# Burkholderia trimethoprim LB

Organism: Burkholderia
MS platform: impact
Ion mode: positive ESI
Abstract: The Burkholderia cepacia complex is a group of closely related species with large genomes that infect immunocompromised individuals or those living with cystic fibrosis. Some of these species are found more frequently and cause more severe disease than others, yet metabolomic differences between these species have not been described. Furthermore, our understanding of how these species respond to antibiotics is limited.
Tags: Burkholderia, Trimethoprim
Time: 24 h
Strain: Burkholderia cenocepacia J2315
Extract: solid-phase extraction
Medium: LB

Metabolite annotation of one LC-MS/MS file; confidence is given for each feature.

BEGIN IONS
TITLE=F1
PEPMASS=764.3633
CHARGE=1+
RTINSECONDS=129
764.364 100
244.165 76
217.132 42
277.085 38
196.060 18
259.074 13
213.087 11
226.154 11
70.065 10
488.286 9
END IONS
Likely formula C35H53N7O10S ([M+H]+, ion C35H54N7O10S+). Likely class: Polypeptides. (p = 0.93).
Fragment ions: m/z 764.364 C35H54N7O10S+ precursor; m/z 244.165 C11H22N3O3+; m/z 226.154 C11H20N3O2+; m/z 217.132 C13H17N2O+; m/z 70.065 C4H8N+
Structure candidates for C35H53N7O10S [M+H]+, most likely first: CS(=O)CCC(NC(=O)C(N)CCC(=O)O)C(=O)N1CCCC1C(=O)NC(Cc1ccccc1)C(=O)N1CCCC1C(=O)NC(CCCCN)C(=O)O (in silico): 0.21; something else: 0.79

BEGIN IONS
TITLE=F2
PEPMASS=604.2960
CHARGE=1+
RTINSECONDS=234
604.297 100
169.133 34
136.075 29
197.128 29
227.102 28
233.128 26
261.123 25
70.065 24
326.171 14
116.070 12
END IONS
Likely formula C29H41N5O9 ([M+H]+, ion C29H42N5O9+). Likely class: Polypeptides. (p = 0.97).
Fragment ions: m/z 604.297 C29H42N5O9+ precursor; m/z 326.171 C15H24N3O5+; m/z 261.123 C14H17N2O3+; m/z 233.128 C13H17N2O2+; m/z 227.102 C10H15N2O4+; m/z 197.128 C10H17N2O2+; m/z 169.133 C9H17N2O+; m/z 136.075 C8H10NO+; m/z 116.070 C5H10NO2+; m/z 70.065 C4H8N+
Structure candidates for C29H41N5O9 [M+H]+, most likely first: beta-casochemotide-1, CC(C)C(NC(=O)C1CCCN1C(=O)C(N)Cc1ccc(O)cc1)C(=O)NC(CCC(=O)O)C(=O)N1CCCC1C(=O)O: 0.60; something else: 0.40

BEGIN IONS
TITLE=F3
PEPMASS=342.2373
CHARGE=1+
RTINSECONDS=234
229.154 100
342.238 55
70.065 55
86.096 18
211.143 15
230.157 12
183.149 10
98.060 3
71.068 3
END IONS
Likely formula C17H31N3O4 ([M+H]+, ion C17H32N3O4+). (p = 0.78).
Fragment ions: m/z 342.238 C17H32N3O4+ precursor; m/z 211.143 C11H19N2O2+ (C6H13NO2 lost); m/z 183.149 C10H19N2O+ (C7H13NO3 lost); m/z 86.096 C5H12N+; m/z 70.065 C4H8N+
Structure candidates for C17H31N3O4 [M+H]+, most likely first: diprotin A, CCC(C)C(N)C(=O)N1CCCC1C(=O)NC(C(=O)O)C(C)CC: 0.19; Leu-Pro-Ile, CCC(C)C(NC(=O)C1CCCN1C(=O)C(N)CC(C)C)C(=O)O: 0.05; Ile-Pro-Leu, CCC(C)C(N)C(=O)N1CCCC1C(=O)NC(CC(C)C)C(=O)O: 0.04; something else: 0.72
